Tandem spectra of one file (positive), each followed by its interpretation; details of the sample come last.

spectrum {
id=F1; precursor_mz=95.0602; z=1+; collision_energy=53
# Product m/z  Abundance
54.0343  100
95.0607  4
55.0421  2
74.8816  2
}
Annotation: Ion formula C5H7N2+; adduct and structure open. RT 1569 s.
Peak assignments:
54.0343 = C3H4N+ loss of C2H3N
95.0607 = precursor

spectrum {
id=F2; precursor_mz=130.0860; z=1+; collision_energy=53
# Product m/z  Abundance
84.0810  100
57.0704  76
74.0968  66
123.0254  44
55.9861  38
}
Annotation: Ion formula C6H12NO2+; adduct and structure open. RT 1576 s.
Possible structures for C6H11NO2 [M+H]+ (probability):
Pipecolic acid, O=C(O)C1CCCCN1 (10%)
not listed (90%)
Peak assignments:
57.0704 = C4H9+ loss of C2H3NO2
74.0968 = C4H12N+ loss of C2O2
84.0810 = C5H10N+ loss of CH2O2

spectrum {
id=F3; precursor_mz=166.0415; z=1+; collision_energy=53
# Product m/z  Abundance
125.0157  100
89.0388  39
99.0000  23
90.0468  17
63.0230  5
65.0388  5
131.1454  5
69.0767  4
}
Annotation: Ion formula C9H9ClN+; adduct and structure open. RT 1576 s.
Peak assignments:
63.0230 = C5H3+
65.0388 = C5H5+
89.0388 = C7H5+ loss of C2H4ClN
90.0468 = C7H6+•
99.0000 = C5H4Cl+ loss of C4H5N
125.0157 = C7H6Cl+ loss of C2H3N

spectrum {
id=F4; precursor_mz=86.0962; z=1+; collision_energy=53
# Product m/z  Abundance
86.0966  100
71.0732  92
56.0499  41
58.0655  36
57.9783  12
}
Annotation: Ion formula C5H12N+; adduct and structure open. RT 1576 s.
Peak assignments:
56.0499 = C3H6N+ loss of C2H6
58.0655 = C3H8N+ loss of C2H4
86.0966 = precursor

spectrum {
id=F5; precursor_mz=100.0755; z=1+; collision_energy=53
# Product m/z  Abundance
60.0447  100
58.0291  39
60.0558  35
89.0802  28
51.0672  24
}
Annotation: Ion formula C5H10NO+; adduct and structure open. RT 1576 s.
Possible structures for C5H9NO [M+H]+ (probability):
alpha-Valerolactam, CCCC1NC1=O (24%)
1-propylaziridin-2-one, CCCN1CC1=O (3%)
2-(2,3-dihydroazet-4-yl)ethanol, OCCC1=NCC1 (3%)
not listed (70%)
Peak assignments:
58.0291 = C2H4NO+ loss of C3H6
60.0447 = C2H6NO+ loss of C3H4

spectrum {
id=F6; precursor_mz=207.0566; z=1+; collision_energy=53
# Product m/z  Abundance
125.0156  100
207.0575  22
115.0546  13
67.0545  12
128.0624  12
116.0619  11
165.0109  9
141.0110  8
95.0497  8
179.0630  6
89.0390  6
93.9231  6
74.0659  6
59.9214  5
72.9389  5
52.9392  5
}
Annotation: Ion formula C12H12ClO+; adduct and structure open. RT 1579 s.
Possible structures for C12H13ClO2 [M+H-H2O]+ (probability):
2-(2-chlorophenyl)-2-hydroxycyclohexan-1-one, O=C1CCCCC1(O)c1ccccc1Cl (15%)
not listed (85%)
Peak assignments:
67.0545 = C5H7+
89.0390 = C7H5+
95.0497 = C6H7O+
115.0546 = C9H7+ loss of C3H5ClO
116.0619 = C9H8+•
125.0156 = C7H6Cl+ loss of C5H6O
128.0624 = C10H8+•
141.0110 = C7H6ClO+ loss of C5H6
165.0109 = C9H6ClO+ loss of C3H6
179.0630 = C11H12Cl+ loss of CO
207.0575 = precursor

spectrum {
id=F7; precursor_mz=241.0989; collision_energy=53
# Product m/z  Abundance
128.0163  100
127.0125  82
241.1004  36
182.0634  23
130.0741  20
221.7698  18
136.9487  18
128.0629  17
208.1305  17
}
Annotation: Unassigned. RT 1579 s.

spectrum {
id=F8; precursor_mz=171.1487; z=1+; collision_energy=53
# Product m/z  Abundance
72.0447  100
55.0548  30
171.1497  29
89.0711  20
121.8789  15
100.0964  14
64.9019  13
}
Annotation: C9H19N2O+; most likely C9H18N2O as [M+H]+. No structure assigned. RT 1579 s.
Possible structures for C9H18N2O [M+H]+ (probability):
3-Cyclohexyl-1,1-dimethylurea, CN(C)C(=O)NC1CCCCC1 (32%)
N,N,4,4,6-pentamethyl-5,6-dihydro-1,3-oxazin-2-amine, CC1CC(C)(C)N=C(N(C)C)O1 (5%)
not listed (63%)
Peak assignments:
55.0548 = C4H7+
72.0447 = C3H6NO+ loss of C6H13N
89.0711 = C3H9N2O+ loss of C6H10
171.1497 = precursor

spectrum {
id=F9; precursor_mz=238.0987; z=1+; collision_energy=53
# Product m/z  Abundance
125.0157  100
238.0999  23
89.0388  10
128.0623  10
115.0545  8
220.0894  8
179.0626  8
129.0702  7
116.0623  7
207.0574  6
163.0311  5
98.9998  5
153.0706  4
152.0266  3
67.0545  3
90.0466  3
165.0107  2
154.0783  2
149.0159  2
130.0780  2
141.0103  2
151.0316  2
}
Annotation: Putatively Ketamine (C13H16ClNO, [M+H]+): CNC1(c2ccccc2Cl)CCCCC1=O. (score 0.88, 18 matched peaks). RT 1582 s.
Peak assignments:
67.0545 = C5H7+
89.0388 = C7H5+
98.9998 = C5H4Cl+
115.0545 = C9H7+
125.0157 = C7H6Cl+ chlorobenzyl
128.0623 = C10H8+•
129.0702 = C10H9+
141.0103 = C7H6ClO+ loss of C6H11N
149.0159 = C9H6Cl+ loss of C4H11NO
151.0316 = C9H8Cl+ loss of C4H9NO
152.0266 = C8H7ClN+ loss of C5H10O
163.0311 = C10H8Cl+ loss of C3H9NO
165.0107 = C9H6ClO+ loss of C4H11N
238.0999 = precursor

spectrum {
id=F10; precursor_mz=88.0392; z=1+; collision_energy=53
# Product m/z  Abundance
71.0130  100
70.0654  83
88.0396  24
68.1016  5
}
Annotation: Ion formula C3H6NO2+; adduct and structure open. RT 1582 s.
Peak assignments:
71.0130 = C3H3O2+ loss of NH3
88.0396 = precursor

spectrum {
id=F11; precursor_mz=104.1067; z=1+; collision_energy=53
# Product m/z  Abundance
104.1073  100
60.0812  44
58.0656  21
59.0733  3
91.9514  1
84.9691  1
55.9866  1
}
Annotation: Ion formula C5H14NO+; adduct and structure open. Class: Organonitrogen compounds. RT 1589 s.
Peak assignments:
58.0656 = C3H8N+ loss of C2H6O
60.0812 = C3H10N+ loss of C2H4O
104.1073 = precursor

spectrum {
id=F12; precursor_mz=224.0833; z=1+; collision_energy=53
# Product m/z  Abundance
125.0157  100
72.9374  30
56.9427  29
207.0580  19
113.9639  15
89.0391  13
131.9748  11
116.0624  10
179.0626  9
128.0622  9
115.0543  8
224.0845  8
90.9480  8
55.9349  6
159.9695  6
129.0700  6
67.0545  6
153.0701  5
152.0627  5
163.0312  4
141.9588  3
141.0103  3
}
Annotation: Ion formula C12H15ClNO+; adduct and structure open. RT 1589 s.
Peak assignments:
67.0545 = C5H7+
89.0391 = C7H5+
115.0543 = C9H7+
125.0157 = C7H6Cl+ loss of C5H9NO
129.0700 = C10H9+ loss of C2H6ClNO
179.0626 = C11H12Cl+ loss of CH3NO
207.0580 = C12H12ClO+ loss of NH3
224.0845 = precursor

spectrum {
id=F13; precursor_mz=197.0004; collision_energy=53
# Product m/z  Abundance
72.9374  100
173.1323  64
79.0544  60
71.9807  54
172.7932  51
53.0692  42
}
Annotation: Not annotated. RT 1593 s.

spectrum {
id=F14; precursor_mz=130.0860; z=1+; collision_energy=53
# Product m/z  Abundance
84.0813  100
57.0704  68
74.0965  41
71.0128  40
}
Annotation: Ion formula C6H12NO2+; adduct and structure open. RT 1599 s.
Possible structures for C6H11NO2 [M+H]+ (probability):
Pipecolic acid, O=C(O)C1CCCCN1 (11%)
not listed (89%)
Peak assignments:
57.0704 = C4H9+ loss of C2H3NO2
71.0128 = C3H3O2+ loss of C3H9N
74.0965 = C4H12N+ loss of C2O2
84.0813 = C5H10N+ loss of CH2O2

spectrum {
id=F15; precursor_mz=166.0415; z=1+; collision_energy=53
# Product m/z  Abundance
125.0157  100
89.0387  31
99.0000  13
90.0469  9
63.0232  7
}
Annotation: Ion formula C9H9ClN+; adduct and structure open. RT 1599 s.
Peak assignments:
63.0232 = C5H3+
89.0387 = C7H5+ loss of C2H4ClN
99.0000 = C5H4Cl+ loss of C4H5N
125.0157 = C7H6Cl+ loss of C2H3N

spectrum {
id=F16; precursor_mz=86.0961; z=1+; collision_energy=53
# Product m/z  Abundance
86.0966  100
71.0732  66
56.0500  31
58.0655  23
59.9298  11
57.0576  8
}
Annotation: Ion formula C5H12N+; adduct and structure open. RT 1599 s.
Peak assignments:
56.0500 = C3H6N+ loss of C2H6
58.0655 = C3H8N+ loss of C2H4
86.0966 = precursor

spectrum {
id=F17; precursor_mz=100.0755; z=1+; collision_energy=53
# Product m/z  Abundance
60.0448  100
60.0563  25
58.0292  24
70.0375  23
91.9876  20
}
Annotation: Ion formula C5H10NO+; adduct and structure open. RT 1600 s.
Peak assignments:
58.0292 = C2H4NO+ loss of C3H6
60.0448 = C2H6NO+ loss of C3H4

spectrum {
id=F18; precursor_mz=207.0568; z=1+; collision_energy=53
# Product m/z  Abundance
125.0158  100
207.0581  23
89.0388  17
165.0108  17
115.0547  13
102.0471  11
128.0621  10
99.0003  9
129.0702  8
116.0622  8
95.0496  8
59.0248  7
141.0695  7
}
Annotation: Ion formula C12H12ClO+; adduct and structure open. RT 1603 s.
Peak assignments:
89.0388 = C7H5+
95.0496 = C6H7O+
99.0003 = C5H4Cl+
102.0471 = C8H6+•
115.0547 = C9H7+ loss of C3H5ClO
125.0158 = C7H6Cl+ loss of C5H6O
128.0621 = C10H8+•
129.0702 = C10H9+ loss of C2H3ClO
141.0695 = C11H9+ loss of CH3ClO
165.0108 = C9H6ClO+ loss of C3H6
207.0581 = precursor

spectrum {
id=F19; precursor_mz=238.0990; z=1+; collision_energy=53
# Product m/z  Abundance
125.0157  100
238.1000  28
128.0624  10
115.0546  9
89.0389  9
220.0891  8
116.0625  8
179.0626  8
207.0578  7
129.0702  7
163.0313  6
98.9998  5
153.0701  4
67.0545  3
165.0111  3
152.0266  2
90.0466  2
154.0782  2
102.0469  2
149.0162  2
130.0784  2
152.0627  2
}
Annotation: C13H16ClNO, seen as [M+H]+. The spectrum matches Ketamine, CNC1(c2ccccc2Cl)CCCCC1=O (MSI level 2). Isomers are not excluded. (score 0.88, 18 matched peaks). RT 1606 s.
Peak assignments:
67.0545 = C5H7+
89.0389 = C7H5+
98.9998 = C5H4Cl+
115.0546 = C9H7+
125.0157 = C7H6Cl+ chlorobenzyl
128.0624 = C10H8+•
129.0702 = C10H9+
149.0162 = C9H6Cl+ loss of C4H11NO
152.0266 = C8H7ClN+ loss of C5H10O
163.0313 = C10H8Cl+ loss of C3H9NO
165.0111 = C9H6ClO+ loss of C4H11N
238.1000 = precursor

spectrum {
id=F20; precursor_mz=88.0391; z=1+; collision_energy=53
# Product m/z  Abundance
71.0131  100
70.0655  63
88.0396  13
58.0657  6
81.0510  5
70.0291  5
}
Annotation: Ion formula C3H6NO2+; adduct and structure open. RT 1606 s.
Peak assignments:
70.0291 = C3H4NO+ loss of H2O
71.0131 = C3H3O2+ loss of NH3
88.0396 = precursor

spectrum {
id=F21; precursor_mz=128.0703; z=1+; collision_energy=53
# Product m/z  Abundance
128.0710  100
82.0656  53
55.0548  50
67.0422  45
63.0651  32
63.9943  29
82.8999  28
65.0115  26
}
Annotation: Ion formula C6H10NO2+; adduct and structure open. RT 1606 s.
Possible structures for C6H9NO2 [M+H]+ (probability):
2,3,4,5-tetrahydropyridine-2-carboxylic acid, O=C(O)C1CCCC=N1 (17%)
4-methyl-2-pyrroline-5-carboxylic acid, CC1C=CNC1C(=O)O (5%)
3-azabicyclo[3.1.0]hexane-2-carboxylic acid, O=C(O)C1NCC2CC21 (5%)
not listed (73%)
Peak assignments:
55.0548 = C4H7+ loss of C2H3NO2
63.9943 = C4O+•
82.0656 = C5H8N+ loss of CH2O2
128.0710 = precursor

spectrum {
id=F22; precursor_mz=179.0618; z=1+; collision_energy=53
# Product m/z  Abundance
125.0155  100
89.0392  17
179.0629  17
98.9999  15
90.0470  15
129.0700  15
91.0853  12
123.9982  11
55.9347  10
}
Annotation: Ion formula C11H12Cl+; adduct and structure open. RT 1610 s.
Peak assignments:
89.0392 = C7H5+ loss of C4H7Cl
90.0470 = C7H6+•
98.9999 = C5H4Cl+ loss of C6H8
125.0155 = C7H6Cl+ loss of C4H6
129.0700 = C10H9+ loss of CH3Cl
179.0629 = precursor

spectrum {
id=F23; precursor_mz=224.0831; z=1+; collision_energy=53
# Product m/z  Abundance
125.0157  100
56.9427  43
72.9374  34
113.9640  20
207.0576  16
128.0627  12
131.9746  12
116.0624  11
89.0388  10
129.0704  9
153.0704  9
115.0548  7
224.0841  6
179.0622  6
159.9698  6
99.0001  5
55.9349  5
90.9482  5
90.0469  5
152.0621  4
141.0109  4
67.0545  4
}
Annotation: Ion formula C12H15ClNO+; adduct and structure open. RT 1613 s.
Peak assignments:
89.0388 = C7H5+
99.0001 = C5H4Cl+
115.0548 = C9H7+
116.0624 = C9H8+•
125.0157 = C7H6Cl+ loss of C5H9NO
128.0627 = C10H8+•
129.0704 = C10H9+ loss of C2H6ClNO
179.0622 = C11H12Cl+ loss of CH3NO
207.0576 = C12H12ClO+ loss of NH3
224.0841 = precursor

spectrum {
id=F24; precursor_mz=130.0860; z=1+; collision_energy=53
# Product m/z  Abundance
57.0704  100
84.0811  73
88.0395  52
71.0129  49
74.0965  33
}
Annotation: Ion formula C6H12NO2+; adduct and structure open. RT 1623 s.
Peak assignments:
57.0704 = C4H9+ loss of C2H3NO2
71.0129 = C3H3O2+ loss of C3H9N
74.0965 = C4H12N+ loss of C2O2
84.0811 = C5H10N+ loss of CH2O2
88.0395 = C3H6NO2+ loss of C3H6

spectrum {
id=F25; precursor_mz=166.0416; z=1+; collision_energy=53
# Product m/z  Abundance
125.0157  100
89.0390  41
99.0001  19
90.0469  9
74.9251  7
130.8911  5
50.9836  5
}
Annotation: Ion formula C9H9ClN+; adduct and structure open. Class: Benzene and substituted derivatives. RT 1623 s.
Peak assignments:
89.0390 = C7H5+ loss of C2H4ClN
99.0001 = C5H4Cl+ loss of C4H5N
125.0157 = C7H6Cl+ loss of C2H3N

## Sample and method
Species: Rattus norvegicus
Mass spectrometer: Thermo Q Exactive Orbitrap
Health: chronic social isolation (depression model)
Material: serum
Treatment: vehicle (saline)
Time: 3 weeks treatment
Run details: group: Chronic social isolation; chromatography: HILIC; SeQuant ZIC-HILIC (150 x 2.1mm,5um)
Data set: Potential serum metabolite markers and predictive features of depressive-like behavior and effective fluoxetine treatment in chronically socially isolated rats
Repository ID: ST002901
